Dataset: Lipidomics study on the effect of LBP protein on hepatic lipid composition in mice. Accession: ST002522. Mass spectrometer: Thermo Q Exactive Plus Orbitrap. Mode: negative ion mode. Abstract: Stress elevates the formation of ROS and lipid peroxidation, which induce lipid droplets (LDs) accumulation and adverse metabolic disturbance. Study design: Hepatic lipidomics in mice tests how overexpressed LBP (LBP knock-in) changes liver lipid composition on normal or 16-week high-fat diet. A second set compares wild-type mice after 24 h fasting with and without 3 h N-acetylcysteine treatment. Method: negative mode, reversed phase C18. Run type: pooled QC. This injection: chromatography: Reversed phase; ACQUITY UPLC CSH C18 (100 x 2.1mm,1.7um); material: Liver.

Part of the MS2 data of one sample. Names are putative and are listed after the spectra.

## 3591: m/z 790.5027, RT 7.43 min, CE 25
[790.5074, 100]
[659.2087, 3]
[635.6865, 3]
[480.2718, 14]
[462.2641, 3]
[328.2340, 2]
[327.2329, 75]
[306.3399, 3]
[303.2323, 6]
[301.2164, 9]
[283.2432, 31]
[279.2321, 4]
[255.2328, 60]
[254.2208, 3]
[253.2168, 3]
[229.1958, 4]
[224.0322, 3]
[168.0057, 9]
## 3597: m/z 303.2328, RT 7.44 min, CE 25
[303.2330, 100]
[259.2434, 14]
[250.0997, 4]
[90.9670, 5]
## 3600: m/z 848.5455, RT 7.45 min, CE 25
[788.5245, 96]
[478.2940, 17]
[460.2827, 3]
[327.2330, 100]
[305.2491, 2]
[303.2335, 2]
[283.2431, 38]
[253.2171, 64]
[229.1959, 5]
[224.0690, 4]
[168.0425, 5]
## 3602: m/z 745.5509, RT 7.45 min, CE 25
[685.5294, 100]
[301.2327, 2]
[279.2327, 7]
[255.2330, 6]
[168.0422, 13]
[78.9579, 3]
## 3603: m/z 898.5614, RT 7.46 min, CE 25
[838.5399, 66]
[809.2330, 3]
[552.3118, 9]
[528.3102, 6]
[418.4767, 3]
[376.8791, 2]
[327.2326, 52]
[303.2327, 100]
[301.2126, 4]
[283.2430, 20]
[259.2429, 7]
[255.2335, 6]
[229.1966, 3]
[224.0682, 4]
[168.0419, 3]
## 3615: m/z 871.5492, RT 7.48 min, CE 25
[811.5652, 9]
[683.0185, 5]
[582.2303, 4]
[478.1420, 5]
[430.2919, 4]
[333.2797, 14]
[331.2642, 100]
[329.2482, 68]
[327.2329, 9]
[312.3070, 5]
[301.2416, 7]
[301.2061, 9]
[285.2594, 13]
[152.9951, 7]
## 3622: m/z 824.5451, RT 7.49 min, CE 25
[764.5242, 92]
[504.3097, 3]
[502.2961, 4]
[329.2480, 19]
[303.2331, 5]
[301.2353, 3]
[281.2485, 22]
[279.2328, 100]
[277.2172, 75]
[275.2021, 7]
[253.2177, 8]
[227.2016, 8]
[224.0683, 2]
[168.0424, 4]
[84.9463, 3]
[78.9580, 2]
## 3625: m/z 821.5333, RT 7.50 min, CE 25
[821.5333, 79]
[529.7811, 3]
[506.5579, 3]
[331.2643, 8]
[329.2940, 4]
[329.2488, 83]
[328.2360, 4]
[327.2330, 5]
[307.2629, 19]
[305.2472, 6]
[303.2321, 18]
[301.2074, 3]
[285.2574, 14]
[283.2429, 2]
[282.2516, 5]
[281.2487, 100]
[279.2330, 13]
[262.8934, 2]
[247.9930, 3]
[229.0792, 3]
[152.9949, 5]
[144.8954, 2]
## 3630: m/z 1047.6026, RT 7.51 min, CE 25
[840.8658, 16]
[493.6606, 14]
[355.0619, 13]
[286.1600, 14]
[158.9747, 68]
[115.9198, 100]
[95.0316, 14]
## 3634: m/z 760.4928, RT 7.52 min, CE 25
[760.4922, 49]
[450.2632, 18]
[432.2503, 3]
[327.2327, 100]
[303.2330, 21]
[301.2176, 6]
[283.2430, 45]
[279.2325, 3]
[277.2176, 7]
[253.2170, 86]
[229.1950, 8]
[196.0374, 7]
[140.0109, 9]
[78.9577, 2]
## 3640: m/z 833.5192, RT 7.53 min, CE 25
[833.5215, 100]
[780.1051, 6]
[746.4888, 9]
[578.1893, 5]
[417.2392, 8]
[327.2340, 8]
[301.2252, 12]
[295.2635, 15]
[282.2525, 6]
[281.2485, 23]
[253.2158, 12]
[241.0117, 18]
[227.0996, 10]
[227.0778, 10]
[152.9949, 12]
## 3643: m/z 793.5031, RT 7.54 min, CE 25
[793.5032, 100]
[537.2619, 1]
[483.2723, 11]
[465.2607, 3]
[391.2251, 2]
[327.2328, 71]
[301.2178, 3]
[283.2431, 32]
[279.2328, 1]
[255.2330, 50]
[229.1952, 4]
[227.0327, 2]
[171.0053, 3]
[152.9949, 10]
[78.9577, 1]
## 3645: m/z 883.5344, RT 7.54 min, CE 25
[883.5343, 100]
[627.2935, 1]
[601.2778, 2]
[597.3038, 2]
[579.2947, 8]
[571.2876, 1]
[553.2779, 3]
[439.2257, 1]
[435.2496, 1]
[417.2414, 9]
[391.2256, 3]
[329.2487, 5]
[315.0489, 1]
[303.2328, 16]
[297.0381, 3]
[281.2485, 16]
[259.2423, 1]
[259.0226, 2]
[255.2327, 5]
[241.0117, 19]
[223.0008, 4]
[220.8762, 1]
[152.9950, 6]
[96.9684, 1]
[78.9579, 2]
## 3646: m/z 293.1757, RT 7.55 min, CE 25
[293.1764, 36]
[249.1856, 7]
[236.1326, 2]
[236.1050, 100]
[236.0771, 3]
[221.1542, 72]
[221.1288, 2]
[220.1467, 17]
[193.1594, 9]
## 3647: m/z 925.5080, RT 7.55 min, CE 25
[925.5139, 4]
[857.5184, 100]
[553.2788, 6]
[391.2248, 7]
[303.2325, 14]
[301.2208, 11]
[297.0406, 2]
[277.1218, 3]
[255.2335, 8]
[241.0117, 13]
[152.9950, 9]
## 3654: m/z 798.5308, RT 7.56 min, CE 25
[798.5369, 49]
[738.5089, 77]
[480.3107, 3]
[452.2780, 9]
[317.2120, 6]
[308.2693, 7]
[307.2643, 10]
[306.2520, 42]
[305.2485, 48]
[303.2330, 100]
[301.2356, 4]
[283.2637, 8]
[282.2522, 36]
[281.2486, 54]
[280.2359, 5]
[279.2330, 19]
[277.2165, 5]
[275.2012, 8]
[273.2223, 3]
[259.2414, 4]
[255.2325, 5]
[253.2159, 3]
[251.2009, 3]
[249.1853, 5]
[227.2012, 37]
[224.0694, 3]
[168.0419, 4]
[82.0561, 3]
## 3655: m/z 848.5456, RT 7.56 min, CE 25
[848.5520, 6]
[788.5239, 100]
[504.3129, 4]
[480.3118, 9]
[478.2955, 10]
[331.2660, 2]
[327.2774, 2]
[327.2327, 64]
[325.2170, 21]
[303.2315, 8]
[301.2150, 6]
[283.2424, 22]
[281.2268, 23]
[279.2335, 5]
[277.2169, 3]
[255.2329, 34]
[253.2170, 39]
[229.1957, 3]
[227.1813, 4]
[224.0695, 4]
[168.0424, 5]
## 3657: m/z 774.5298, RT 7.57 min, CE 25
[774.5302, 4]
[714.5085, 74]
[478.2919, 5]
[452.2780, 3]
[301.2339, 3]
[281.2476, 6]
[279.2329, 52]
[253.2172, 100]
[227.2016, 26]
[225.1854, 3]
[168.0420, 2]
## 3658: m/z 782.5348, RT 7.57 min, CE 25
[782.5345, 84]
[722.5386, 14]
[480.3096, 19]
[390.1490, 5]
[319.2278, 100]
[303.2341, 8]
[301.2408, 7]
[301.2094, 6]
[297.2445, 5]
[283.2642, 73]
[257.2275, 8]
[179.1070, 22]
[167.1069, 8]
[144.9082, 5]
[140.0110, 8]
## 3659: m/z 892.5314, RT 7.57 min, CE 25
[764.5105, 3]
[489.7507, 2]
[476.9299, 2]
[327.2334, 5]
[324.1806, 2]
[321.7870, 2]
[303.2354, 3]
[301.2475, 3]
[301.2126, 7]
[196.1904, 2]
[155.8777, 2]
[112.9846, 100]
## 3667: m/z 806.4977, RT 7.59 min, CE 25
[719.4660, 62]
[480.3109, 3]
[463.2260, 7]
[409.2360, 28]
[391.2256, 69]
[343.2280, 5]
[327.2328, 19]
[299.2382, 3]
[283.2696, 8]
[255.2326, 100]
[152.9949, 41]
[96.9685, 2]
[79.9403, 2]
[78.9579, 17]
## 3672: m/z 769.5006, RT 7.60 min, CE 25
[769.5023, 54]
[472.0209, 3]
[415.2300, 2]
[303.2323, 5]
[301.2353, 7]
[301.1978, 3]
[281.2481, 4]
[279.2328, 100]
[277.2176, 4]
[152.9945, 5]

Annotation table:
3591 (790.5027): Level 3: related to PE 38:6, with +CO (+27.9949 Da). Formula C44H74NO9P, [M-H]-.
Peaks: 168.0057 C3H7NO5P-; 224.0322 C6H11NO6P-; 229.1958 C17H25-; 255.2328 C16H31O2-; 283.2432 C21H31-; 327.2329 C22H31O2-; 480.2718 C22H43NO8P-; 790.5074 C44H73NO9P- precursor
3597 (303.2328): The ion is C20H31O2-. Possibly formed in the source.
Peaks: 259.2434 C19H31- (loss of CO2); 303.2330 C20H31O2- precursor
3600 (848.5455): phosphatidylcholine; PC 16:1_22:6; C46H78NO8P; [M+HCOO]-. Double-bond positions are not determined.
Peaks: 168.0425 C4H11NO4P-; 229.1959 C17H25-; 253.2171 C16H29O2-; 283.2431 C21H31-; 327.2330 C22H31O2-; 478.2940 C23H45NO7P-; 788.5245 C45H75NO8P- (loss of C2H4O2)
3602 (745.5509): [M+HCOO]- of SM 34:2;O2, C39H77N2O6P (rule-based lipid annotation).
Peaks: 168.0422 C4H11NO4P-; 255.2330 C16H31O2-; 279.2327 C18H31O2-; 685.5294 C38H74N2O6P- (loss of C2H4O2)
3603 (898.5614): [M+HCOO]- of PC 20:4_22:6, C50H80NO8P (rule-based lipid annotation).
Peaks: 255.2335 C16H31O2-; 259.2429 C19H31-; 283.2430 C21H31-; 303.2327 C20H31O2-; 327.2326 C22H31O2-; 838.5399 C49H77NO8P- (loss of C2H4O2)
3615 (871.5492): Lipid: PG 22:4_22:5 (C50H81O10P, [M-H]-). Chain lengths come from the fragments; sn-positions and double-bond positions are open.
Peaks: 152.9951 C3H6O5P-; 285.2594 C21H33-; 327.2329 C22H31O2-; 329.2482 C22H33O2-; 331.2642 C22H35O2-; 333.2797 C22H37O2-
3622 (824.5451): Level 3: PC 18:2_18:3 | C44H78NO8P | [M+HCOO]-. Double-bond positions are not determined.
Peaks: 168.0424 C4H11NO4P-; 227.2016 C14H27O2-; 253.2177 C16H29O2-; 275.2021 C18H27O2-; 277.2172 C18H29O2-; 279.2328 C18H31O2-; 281.2485 C18H33O2-; 303.2331 C20H31O2-; 329.2480 C22H33O2-; 764.5242 C43H75NO8P- (loss of C2H4O2)
3625 (821.5333): Level 3: PG 18:1_22:5 | C46H79O10P | [M-H]-. Chain lengths come from the fragments; sn-positions and double-bond positions are open.
Peaks: 152.9949 C3H6O5P-; 279.2330 C18H31O2-; 281.2487 C18H33O2-; 303.2321 C20H31O2-; 327.2330 C22H31O2-; 329.2488 C22H33O2-; 331.2643 C22H35O2-; 821.5333 C46H78O10P- precursor
3630 (1047.6026): No annotation.
3634 (760.4928): [M-H]- of PE 16:1_22:6, C43H72NO8P (rule-based lipid annotation). Chain lengths come from the fragments; sn-positions and double-bond positions are open.
Peaks: 140.0109 C2H7NO4P-; 196.0374 C5H11NO5P-; 229.1950 C17H25-; 253.2170 C16H29O2-; 277.2176 C18H29O2-; 283.2430 C21H31-; 301.2176 C20H29O2-; 303.2330 C20H31O2-; 327.2327 C22H31O2-; 450.2632 C21H41NO7P-; 760.4922 C43H71NO8P- precursor
3640 (833.5192): PI 16:1_18:1, C43H79O13P, [M-H]-; phosphatidylinositol by its class-specific fragments. Double-bond positions are not determined.
Peaks: 152.9949 C3H6O5P-; 227.0778 C7H15O8-; 241.0117 C6H10O8P-; 281.2485 C18H33O2-; 295.2635 C19H35O2-; 833.5215 C43H78O13P- precursor
3643 (793.5031): PG 16:0_22:6, C44H75O10P, [M-H]-; phosphatidylglycerol (or its isomer BMP) by its class-specific fragments.
Peaks: 152.9949 C3H6O5P-; 171.0053 C3H8O6P-; 229.1952 C17H25-; 255.2330 C16H31O2-; 283.2431 C21H31-; 301.2178 C20H29O2-; 327.2328 C22H31O2-; 465.2607 C22H42O8P-; 483.2723 C22H44O9P-; 793.5032 C44H74O10P- precursor
3645 (883.5344): Fragments are those of a phosphatidylinositol. Mass fits PI 18:1_20:4, C47H81O13P, as [M-H]-.
Peaks: 152.9950 C3H6O5P-; 223.0008 C6H8O7P-; 241.0117 C6H10O8P-; 255.2327 C16H31O2-; 259.0226 C6H12O9P-; 259.2423 C19H31-; 281.2485 C18H33O2-; 297.0381 C9H14O9P-; 303.2328 C20H31O2-; 315.0489 C9H16O10P-; 329.2487 C22H33O2-; 391.2256 C19H36O6P-; 417.2414 C21H38O6P-; 439.2257 C23H36O6P-; 553.2779 C25H46O11P-; 579.2947 C27H48O11P-; 597.3038 C27H50O12P-; 601.2778 C29H46O11P-; 883.5343 C47H80O13P- precursor
3646 (293.1757): The ion is C17H25O4-.
Peaks: 193.1594 C13H21O-; 220.1467 C14H20O2-•; 221.1542 C14H21O2- (loss of C3H4O2); 236.1050 C13H16O4-•; 249.1856 C16H25O2- (loss of CO2); 293.1764 C17H25O4- precursor
3647 (925.5080): No confident match or formula.
3654 (798.5308): phosphatidylcholine; PC 14:0_20:4; C42H76NO8P; [M+HCOO]-. Chain lengths come from the fragments; sn-positions and double-bond positions are open.
Peaks: 227.2012 C14H27O2-; 249.1853 C16H25O2-; 255.2325 C16H31O2-; 275.2012 C18H27O2-; 277.2165 C18H29O2-; 279.2330 C18H31O2-; 281.2486 C18H33O2-; 283.2637 C18H35O2-; 303.2330 C20H31O2-; 305.2485 C20H33O2-; 307.2643 C20H35O2-; 317.2120 C20H29O3-; 452.2780 C21H43NO7P-; 738.5089 C41H73NO8P- (loss of C2H4O2); 798.5369 C43H77NO10P- precursor
3655 (848.5456): Fragments are those of a phosphatidylcholine. Mass fits PC 16:1_22:6, C46H78NO8P, as [M+HCOO]-.
Peaks: 168.0424 C4H11NO4P-; 224.0695 C7H15NO5P-; 253.2170 C16H29O2-; 255.2329 C16H31O2-; 279.2335 C18H31O2-; 281.2268 C21H29-; 283.2424 C21H31-; 325.2170 C22H29O2-; 327.2327 C22H31O2-; 478.2955 C30H40NO4-; 480.3118 C30H42NO4-; 788.5239 C45H75NO8P- (loss of C2H4O2); 848.5520 C47H79NO10P- precursor
3657 (774.5298): Lipid: PC 16:1_16:1 (C40H76NO8P, [M+HCOO]-). Chain lengths come from the fragments; sn-positions and double-bond positions are open.
Peaks: 227.2016 C14H27O2-; 253.2172 C16H29O2-; 279.2329 C18H31O2-; 281.2476 C18H33O2-; 714.5085 C39H73NO8P- (loss of C2H4O2); 774.5302 C41H77NO10P- precursor
3658 (782.5348): Ion C43H77NO9P-, likely [M-H]- of C43H78NO9P; structure open. Class: Glycerophospholipids.
Peaks: 140.0110 C2H7NO4P-; 167.1069 C10H15O2-; 179.1070 C11H15O2-; 257.2275 C19H29-; 283.2642 C18H35O2-; 319.2278 C20H31O3-; 480.3096 C23H47NO7P-; 782.5345 C43H77NO9P- precursor
3659 (892.5314): Unassigned.
3667 (806.4977): phosphatidylserine; PS 16:0_22:6; C44H74NO10P; [M-H]-.
Peaks: 152.9949 C3H6O5P-; 255.2326 C16H31O2-; 327.2328 C22H31O2-; 343.2280 C22H31O3-; 391.2256 C19H36O6P-; 409.2360 C19H38O7P-; 463.2260 C25H36O6P-; 719.4660 C41H68O8P- (loss of C3H5NO2)
3672 (769.5006): Fragments are those of a phosphatidylglycerol (or its isomer BMP). Mass fits PG 18:2_18:2, C42H75O10P, as [M-H]-. Chain lengths come from the fragments; sn-positions and double-bond positions are open.
Peaks: 279.2328 C18H31O2-; 303.2323 C20H31O2-; 769.5023 C42H74O10P- precursor
